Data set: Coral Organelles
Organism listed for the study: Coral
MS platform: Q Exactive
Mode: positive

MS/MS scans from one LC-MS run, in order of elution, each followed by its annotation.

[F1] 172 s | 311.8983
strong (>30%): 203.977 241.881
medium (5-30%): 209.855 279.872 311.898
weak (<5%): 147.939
No confident match or formula.

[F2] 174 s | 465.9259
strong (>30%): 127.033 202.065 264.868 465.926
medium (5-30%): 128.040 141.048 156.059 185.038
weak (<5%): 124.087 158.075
No annotation.

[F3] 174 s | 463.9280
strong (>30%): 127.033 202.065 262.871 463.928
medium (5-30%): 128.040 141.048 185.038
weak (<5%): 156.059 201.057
Not annotated.

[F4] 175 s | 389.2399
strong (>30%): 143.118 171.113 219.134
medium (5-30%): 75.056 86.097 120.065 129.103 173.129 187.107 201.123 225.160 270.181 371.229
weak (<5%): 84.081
Ion C17H33N4O6+, likely [M+H]+ of C17H32N4O6; structure open.
Fragment ions: 75.056 = C2H7N2O+ | 84.081 = C5H10N+ | 86.097 = C5H12N+ | 120.065 = C4H10NO3+ | 129.103 = C6H13N2O+ | 143.118 = C7H15N2O+ | 171.113 = C8H15N2O2+ | 173.129 = C8H17N2O2+ | 187.107 = C8H15N2O3+ | 201.123 = C9H17N2O3+ | 219.134 = C9H19N2O4+ | 225.160 = C12H21N2O2+ | 270.181 = C13H24N3O3+ | 371.229 = C17H31N4O5+ loss of H2O

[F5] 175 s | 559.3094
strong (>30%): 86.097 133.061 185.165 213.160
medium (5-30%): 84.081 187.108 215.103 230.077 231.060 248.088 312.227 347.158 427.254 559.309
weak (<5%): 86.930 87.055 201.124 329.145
Ion C24H43N6O9+, likely [M+H]+ of C24H42N6O9; structure open. Likely class: Polypeptides.
Fragment ions: 84.081 = C5H10N+ | 86.097 = C5H12N+ | 87.055 = C3H7N2O+ | 133.061 = C4H9N2O3+ | 185.165 = C10H21N2O+ | 187.108 = C8H15N2O3+ | 201.124 = C9H17N2O3+ | 213.160 = C11H21N2O2+ | 230.077 = C8H12N3O5+ | 231.060 = C8H11N2O6+ | 248.088 = C8H14N3O6+ | 329.145 = C13H21N4O6+ | 347.158 = C15H25NO8+• | 427.254 = C20H35N4O6+ | 559.309 = C24H43N6O9+ precursor

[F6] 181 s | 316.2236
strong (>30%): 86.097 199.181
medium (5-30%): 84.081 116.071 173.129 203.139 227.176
Ion C15H30N3O4+, likely [M+H]+ of C15H29N3O4; structure open.
Candidates for C15H29N3O4 [M+H]+, with the chance of each: Ile-Ile-Ala, CCC(C)C(N)C(=O)NC(C(=O)NC(C)C(=O)O)C(C)CC, p=9% | Leu-Leu-Ala, CC(C)CC(N)C(=O)NC(CC(C)C)C(=O)NC(C)C(=O)O, p=6% | Ile-Leu-Ala, CCC(C)C(N)C(=O)NC(CC(C)C)C(=O)NC(C)C(=O)O, p=6% | Leu-Ile-Ala, CCC(C)C(NC(=O)C(N)CC(C)C)C(=O)NC(C)C(=O)O, p=5% | something else, p=74%
Fragment ions: 84.081 = C5H10N+ | 86.097 = C5H12N+ | 116.071 = C5H10NO2+ | 173.129 = C8H17N2O2+ | 199.181 = C11H23N2O+ | 203.139 = C9H19N2O3+ | 227.176 = C12H23N2O2+ loss of C3H7NO2

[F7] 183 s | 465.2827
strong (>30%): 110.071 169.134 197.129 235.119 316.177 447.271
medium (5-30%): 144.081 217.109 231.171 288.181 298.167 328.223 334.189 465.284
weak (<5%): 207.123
Ion C22H37N6O5+, likely [M+H]+ of C22H36N6O5; structure open. Likely class: Polypeptides.
Fragment ions: 110.071 = C5H8N3+ | 144.081 = C10H10N+ | 169.134 = C9H17N2O+ | 197.129 = C10H17N2O2+ | 217.109 = C11H13N4O+ | 231.171 = C11H23N2O3+ | 235.119 = C11H15N4O2+ | 316.177 = C16H22N5O2+ | 328.223 = C16H30N3O4+ | 447.271 = C22H35N6O4+ loss of H2O | 465.284 = C22H37N6O5+ precursor

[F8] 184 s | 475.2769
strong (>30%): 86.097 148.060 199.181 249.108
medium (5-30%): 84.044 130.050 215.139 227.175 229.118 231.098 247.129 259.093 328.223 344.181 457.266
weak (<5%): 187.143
Ion C21H39N4O8+, likely [M+H]+ of C21H38N4O8; structure open.
Candidates for C21H38N4O8 [M+H]+, with the chance of each: CCC(C)C(N)C(=O)NC(CC(C)C)C(=O)NC(C(=O)NC(CCC(=O)O)C(=O)O)C(C)O, p=14% | CCC(C)C(N)C(=O)NC(C(=O)NC(C(=O)NC(CCC(=O)O)C(=O)O)C(C)O)C(C)CC (in silico), p=8% | CCC(C)C(NC(=O)C(N)CC(C)C)C(=O)NC(C(=O)NC(CCC(=O)O)C(=O)O)C(C)O (in silico), p=3% | something else, p=75%
Fragment ions: 84.044 = C4H6NO+ | 86.097 = C5H12N+ | 130.050 = C5H8NO3+ | 148.060 = C5H10NO4+ | 187.143 = C9H19N2O2+ | 199.181 = C11H23N2O+ | 215.139 = C10H19N2O3+ | 227.175 = C12H23N2O2+ | 229.118 = C10H17N2O4+ | 231.098 = C9H15N2O5+ | 247.129 = C10H19N2O5+ | 249.108 = C9H17N2O6+ | 259.093 = C10H15N2O6+ | 328.223 = C16H30N3O4+ | 344.181 = C15H26N3O6+ | 457.266 = C21H37N4O7+ loss of H2O

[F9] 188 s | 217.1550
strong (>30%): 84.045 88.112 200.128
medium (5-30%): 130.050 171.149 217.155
Ion C10H21N2O3+, likely [M+H]+ of C10H20N2O3; structure open. Likely class: Carboxylic acids and derivatives.
Candidates for C10H20N2O3 [M+H]+, with the chance of each: 2-amino-5-oxo-5-(pentylamino)pentanoic acid, CCCCCNC(=O)CCC(N)C(=O)O, p=17% | CC(C)CCNC(=O)CCC(N)C(=O)O (in silico), p=8% | 2-amino-5-(2-methylbutylamino)-5-oxopentanoic acid, CCC(C)CNC(=O)CCC(N)C(=O)O (in silico), p=5% | something else, p=70%
Fragment ions: 84.045 = C4H6NO+ | 88.112 = C5H14N+ | 130.050 = C5H8NO3+ loss of C5H13N | 171.149 = C9H19N2O+ loss of CH2O2 | 200.128 = C10H18NO3+ loss of NH3 | 217.155 = C10H21N2O3+ precursor

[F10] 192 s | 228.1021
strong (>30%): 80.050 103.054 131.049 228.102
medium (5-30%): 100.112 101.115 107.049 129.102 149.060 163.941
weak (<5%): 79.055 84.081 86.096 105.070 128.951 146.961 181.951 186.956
Ion C14H14NO2+, likely [M]+ of C14H14NO2; structure open.
Candidates for C14H14NO2 [M]+, with the chance of each: O=C(O)C(Cc1ccccc1)[n+]1ccccc1 (in silico), p=22% | something else, p=78%
Fragment ions: 79.055 = C6H7+ | 80.050 = C5H6N+ | 103.054 = C8H7+ | 105.070 = C8H9+ | 107.049 = C7H7O+ | 131.049 = C9H7O+ loss of C5H7NO | 149.060 = C9H9O2+ loss of C5H5N | 228.102 = C14H14NO2+ precursor

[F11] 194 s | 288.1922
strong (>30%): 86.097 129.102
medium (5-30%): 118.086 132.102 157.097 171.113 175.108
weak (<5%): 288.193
Ion C13H26N3O4+, likely [M+H]+ of C13H25N3O4; structure open.
Candidates for C13H25N3O4 [M+H]+, with the chance of each: Gly-Val-Leu, CC(C)CC(NC(=O)C(NC(=O)CN)C(C)C)C(=O)O, p=10% | Gly-Leu-Val, CC(C)CC(NC(=O)CN)C(=O)NC(C(=O)O)C(C)C, p=8% | Leu-Gly-Val, CC(C)CC(N)C(=O)NCC(=O)NC(C(=O)O)C(C)C, p=7% | Gly-Ile-Val, CCC(C)C(NC(=O)CN)C(=O)NC(C(=O)O)C(C)C, p=6% | Gly-Val-Ile, CCC(C)C(NC(=O)C(NC(=O)CN)C(C)C)C(=O)O, p=5% | something else, p=64%
Fragment ions: 86.097 = C5H12N+ | 118.086 = C5H12NO2+ | 129.102 = C6H13N2O+ | 132.102 = C6H14NO2+ | 157.097 = C7H13N2O2+ | 171.113 = C8H15N2O2+ | 175.108 = C7H15N2O3+ | 288.193 = C13H26N3O4+ precursor

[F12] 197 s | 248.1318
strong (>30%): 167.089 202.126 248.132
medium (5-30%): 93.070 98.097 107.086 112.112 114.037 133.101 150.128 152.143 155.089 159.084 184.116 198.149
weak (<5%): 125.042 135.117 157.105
Ion C11H22NO3S+, likely [M+H]+ of C11H21NO3S; structure open. Likely class: Carboxylic acids and derivatives.
Fragment ions: 93.070 = C7H9+ | 98.097 = C6H12N+ | 107.086 = C8H11+ | 112.112 = C7H14N+ | 114.037 = C5H8NS+ | 125.042 = C7H9S+ | 133.101 = C10H13+ | 135.117 = C10H15+ | 150.128 = C10H16N+ loss of CH6O3S | 152.143 = C10H18N+ loss of CH4O3S | 155.089 = C9H15S+ loss of C2H7NO3 | 157.105 = C9H17S+ loss of C2H5NO3 | 159.084 = C8H15OS+ loss of C3H7NO2 | 167.089 = C10H15S+ loss of CH7NO3 | 184.116 = C10H18NS+ loss of CH2O2 + H2O | 198.149 = C11H20NO2+ loss of H2OS | 202.126 = C10H20NOS+ loss of CH2O2 | 248.132 = C11H22NO3S+ precursor

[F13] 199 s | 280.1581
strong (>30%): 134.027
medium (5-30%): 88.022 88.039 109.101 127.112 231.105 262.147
Ion C12H26NO4S+, likely [M+H]+ of C12H25NO4S; structure open. Likely class: Carboxylic acids and derivatives.
Fragment ions: 88.022 = C3H6NS+ | 88.039 = C3H6NO2+ | 109.101 = C8H13+ | 127.112 = C8H15O+ | 134.027 = C4H8NO2S+ | 231.105 = C11H19O3S+ loss of CH7NO | 262.147 = C12H24NO3S+ loss of H2O

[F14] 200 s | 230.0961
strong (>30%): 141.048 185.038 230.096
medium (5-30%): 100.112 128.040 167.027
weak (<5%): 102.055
The ion is C9H16N3O2S+.
Fragment ions: 100.112 = C6H14N+ | 102.055 = C4H8NO2+ | 141.048 = C6H9N2S+ loss of C3H7NO2 | 167.027 = C7H7N2OS+ loss of C2H9NO | 185.038 = C7H9N2O2S+ loss of C2H7N | 230.096 = C9H16N3O2S+ precursor

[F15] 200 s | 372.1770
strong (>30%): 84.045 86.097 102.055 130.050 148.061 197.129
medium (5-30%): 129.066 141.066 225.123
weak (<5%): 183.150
Ion C16H26N3O7+, likely [M+H]+ of C16H25N3O7; structure open. Likely class: Polypeptides.
Candidates, with the chance of each: CC(C)CC(NC(=O)C1CCC(=O)N1)C(=O)NC(CCC(=O)O)C(=O)O as [M+H]+ (in silico), p=15% | Glu-Leu-Glu, CC(C)CC(NC(=O)C(N)CCC(=O)O)C(=O)NC(CCC(=O)O)C(=O)O as [M+H-H2O]+, p=10% | something else, p=75%
Fragment ions: 84.045 = C4H6NO+ | 86.097 = C5H12N+ | 102.055 = C4H8NO2+ | 129.066 = C5H9N2O2+ | 130.050 = C5H8NO3+ | 141.066 = C6H9N2O2+ | 148.061 = C5H10NO4+ | 183.150 = C10H19N2O+ | 197.129 = C10H17N2O2+ | 225.123 = C11H17N2O3+

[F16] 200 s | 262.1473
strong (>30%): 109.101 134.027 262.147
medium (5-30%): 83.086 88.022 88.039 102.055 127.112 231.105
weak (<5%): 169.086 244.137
The ion is C12H24NO3S+. Likely class: Carboxylic acids and derivatives.
Candidates for C12H23NO3S [M+H]+, with the chance of each: CNC(CSC1CC(C)(C)OC1(C)C)C(=O)O (in silico), p=15% | something else, p=85%
Fragment ions: 83.086 = C6H11+ | 88.022 = C3H6NS+ | 88.039 = C3H6NO2+ | 102.055 = C4H8NO2+ | 109.101 = C8H13+ | 127.112 = C8H15O+ | 134.027 = C4H8NO2S+ | 169.086 = C9H13O3+ loss of C3H11NS | 231.105 = C11H19O3S+ loss of CH5N | 244.137 = C12H22NO2S+ loss of H2O | 262.147 = C12H24NO3S+ precursor

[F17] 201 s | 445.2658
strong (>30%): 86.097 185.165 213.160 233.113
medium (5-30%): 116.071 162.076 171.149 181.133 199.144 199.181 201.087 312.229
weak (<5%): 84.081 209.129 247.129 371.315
Ion C20H37N4O7+, likely [M+H]+ of C20H36N4O7; structure open.
Candidates for C20H36N4O7 [M+H]+, with the chance of each: CC(C)CC(N)C(=O)NC(C(=O)NC(C(=O)NC(CC(=O)O)C(=O)O)C(C)C)C(C)C (in silico), p=7% | CCC(C)C(N)C(=O)NC(C(=O)NC(C(=O)NC(CC(=O)O)C(=O)O)C(C)C)C(C)C (in silico), p=3% | something else, p=90%
Fragment ions: 84.081 = C5H10N+ | 86.097 = C5H12N+ | 116.071 = C5H10NO2+ | 162.076 = C6H12NO4+ | 171.149 = C9H19N2O+ | 181.133 = C10H17N2O+ | 185.165 = C10H21N2O+ | 199.144 = C10H19N2O2+ | 199.181 = C11H23N2O+ | 201.087 = C8H13N2O4+ | 209.129 = C11H17N2O2+ | 213.160 = C11H21N2O2+ | 233.113 = C9H17N2O5+ | 247.129 = C10H19N2O5+ | 312.229 = C16H30N3O3+

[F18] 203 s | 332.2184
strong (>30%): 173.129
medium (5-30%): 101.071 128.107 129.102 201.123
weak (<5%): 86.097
Ion C15H30N3O5+, likely [M+H]+ of C15H29N3O5; structure open. Likely class: Carboxylic acids and derivatives.
Candidates for C15H29N3O5 [M+H]+, with the chance of each: Ser-Leu-Leu, CC(C)CC(NC(=O)C(CC(C)C)NC(=O)C(N)CO)C(=O)O, p=23% | Ser-Leu-Ile, CCC(C)C(NC(=O)C(CC(C)C)NC(=O)C(N)CO)C(=O)O, p=9% | Ser-Ile-Leu, CCC(C)C(NC(=O)C(N)CO)C(=O)NC(CC(C)C)C(=O)O, p=7% | Ser-Ile-Ile, CCC(C)C(NC(=O)C(NC(=O)C(N)CO)C(C)CC)C(=O)O, p=5% | something else, p=56%
Fragment ions: 86.097 = C5H12N+ | 101.071 = C4H9N2O+ | 128.107 = C7H14NO+ | 129.102 = C6H13N2O+ | 173.129 = C8H17N2O2+ | 201.123 = C9H17N2O3+

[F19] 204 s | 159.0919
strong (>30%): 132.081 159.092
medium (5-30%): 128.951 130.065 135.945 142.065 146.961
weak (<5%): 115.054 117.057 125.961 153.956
The ion is C10H11N2+.
Fragment ions: 115.054 = C9H7+ loss of CH4N2 | 130.065 = C9H8N+ loss of CH3N | 132.081 = C9H10N+ loss of HCN | 142.065 = C10H8N+ loss of NH3 | 159.092 = C10H11N2+ precursor

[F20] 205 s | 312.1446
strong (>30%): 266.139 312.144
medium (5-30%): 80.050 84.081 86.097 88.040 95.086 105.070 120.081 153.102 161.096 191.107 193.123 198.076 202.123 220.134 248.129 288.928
Level 3: C15H21NO6 | [M+H]+ | 3-Pyrrolidineacetic acid, 2-carboxy-4-[(1Z,3E,5R)-5-carboxy-1-methyl-1,3-hexadien-1-yl]-, (2S,3S,4S)- or isomer | CC(=CC=CC(C)C(=O)O)C1CNC(C(=O)O)C1CC(=O)O. Class: Organic acids and derivatives > Carboxylic acids and derivatives.
Fragment ions: 88.040 = C3H6NO2+ | 95.086 = C7H11+ | 161.096 = C11H13O+ | 191.107 = C12H15O2+ | 193.123 = C12H17O2+ | 198.076 = C9H12NO4+ | 202.123 = C13H16NO+ | 220.134 = C13H18NO2+ loss of C2H4O4 | 248.129 = C14H18NO3+ loss of CH2O2 + H2O | 266.139 = C14H20NO4+ loss of CH2O2 | 312.144 = C15H22NO6+ precursor
